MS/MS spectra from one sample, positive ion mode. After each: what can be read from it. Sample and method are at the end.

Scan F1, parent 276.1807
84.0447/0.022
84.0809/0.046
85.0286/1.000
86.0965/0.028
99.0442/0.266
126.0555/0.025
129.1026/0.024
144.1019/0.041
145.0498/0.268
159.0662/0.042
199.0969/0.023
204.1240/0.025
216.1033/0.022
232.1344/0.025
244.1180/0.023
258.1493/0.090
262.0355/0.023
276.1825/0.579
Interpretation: acylcarnitine; CAR 6:0;O; C13H25NO5; [M+H]+. Retention time: 2.1 min.
Fragment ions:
276.1825: precursor
159.0662: C7H11O4+
145.0498: C6H9O4+
144.1019: C7H14NO2+
99.0442: C5H7O2+
85.0286: C4H5O2+
84.0809: C5H10N+

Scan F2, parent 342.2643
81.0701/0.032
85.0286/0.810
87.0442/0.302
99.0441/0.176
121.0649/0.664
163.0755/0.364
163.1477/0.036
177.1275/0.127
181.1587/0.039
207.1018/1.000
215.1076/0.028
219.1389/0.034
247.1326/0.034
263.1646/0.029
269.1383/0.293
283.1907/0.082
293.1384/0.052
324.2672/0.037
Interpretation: Level 3: CAR 12:1 | C19H35NO4 | [M+H]+. Retention time: 8.7 min.
Fragment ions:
283.1907: C16H27O4+ (C3H9N lost)
177.1275: C12H17O+
163.0755: C10H11O2+
121.0649: C8H9O+
99.0441: C5H7O2+
87.0442: C4H7O2+
85.0286: C4H5O2+

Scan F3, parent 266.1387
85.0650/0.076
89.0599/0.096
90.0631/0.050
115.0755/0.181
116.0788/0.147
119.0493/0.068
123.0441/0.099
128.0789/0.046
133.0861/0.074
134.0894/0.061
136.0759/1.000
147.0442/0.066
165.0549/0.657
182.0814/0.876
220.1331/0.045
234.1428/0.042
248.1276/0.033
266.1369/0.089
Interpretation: C14H19NO4, [M+H]+: CCCCC(=O)NC(Cc1ccc(O)cc1)C(=O)O or an isomer (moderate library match). Retention time: 4.9 min.
Fragment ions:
266.1369: precursor
220.1331: C13H18NO2+ (CH2O2 lost)
182.0814: C9H12NO3+ (C5H8O lost)
165.0549: C9H9O3+
147.0442: C9H7O2+
136.0759: C8H10NO+
123.0441: C7H7O2+
119.0493: C8H7O+
85.0650: C5H9O+

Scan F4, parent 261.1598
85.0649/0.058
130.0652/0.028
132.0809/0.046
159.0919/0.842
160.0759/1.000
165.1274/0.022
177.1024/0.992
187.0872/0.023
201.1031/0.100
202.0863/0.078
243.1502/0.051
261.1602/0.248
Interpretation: Neutral formula C15H20N2O2 ([M+H]+); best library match C5:0 Serotonin, SMILES CCCCC(=O)NCCc1c[nH]c2ccc(O)cc12. Retention time: 6.0 min.
Fragment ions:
261.1602: precursor
243.1502: C15H19N2O+ (H2O lost)
177.1024: C10H13N2O+ (C5H8O lost)
160.0759: C10H10NO+
159.0919: C10H11N2+
132.0809: C9H10N+
85.0649: C5H9O+

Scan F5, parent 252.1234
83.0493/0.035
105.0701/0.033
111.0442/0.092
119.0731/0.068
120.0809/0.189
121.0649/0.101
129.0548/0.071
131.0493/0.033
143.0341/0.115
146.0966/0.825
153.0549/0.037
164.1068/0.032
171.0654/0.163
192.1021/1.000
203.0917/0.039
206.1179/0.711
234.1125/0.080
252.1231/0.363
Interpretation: C13H17NO4, [M+H]+: CC(Cc1ccccc1)NC(CC(=O)O)C(=O)O or an isomer (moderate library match). Retention time: 3.7 min.
Fragment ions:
252.1231: precursor
192.1021: C11H14NO2+ (C2H4O2 lost)
164.1068: C10H14NO+ (C3H4O3 lost)
146.0966: C10H12N+
121.0649: C8H9O+
120.0809: C8H10N+
105.0701: C8H9+

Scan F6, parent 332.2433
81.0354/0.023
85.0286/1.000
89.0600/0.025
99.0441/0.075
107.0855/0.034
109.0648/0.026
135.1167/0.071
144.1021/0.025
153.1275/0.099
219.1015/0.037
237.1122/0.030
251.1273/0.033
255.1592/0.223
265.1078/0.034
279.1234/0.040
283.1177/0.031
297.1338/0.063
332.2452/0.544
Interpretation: Level 3: CAR 10:0;O | C17H33NO5 | [M+H]+. Retention time: 4.9 min.
Fragment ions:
332.2452: precursor
255.1592: C14H23O4+ (C3H11NO lost)
153.1275: C10H17O+
135.1167: C10H15+
99.0441: C5H7O2+
85.0286: C4H5O2+

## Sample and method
Source given for the study: environmental samples
Acquired on: Q Exactive
Sample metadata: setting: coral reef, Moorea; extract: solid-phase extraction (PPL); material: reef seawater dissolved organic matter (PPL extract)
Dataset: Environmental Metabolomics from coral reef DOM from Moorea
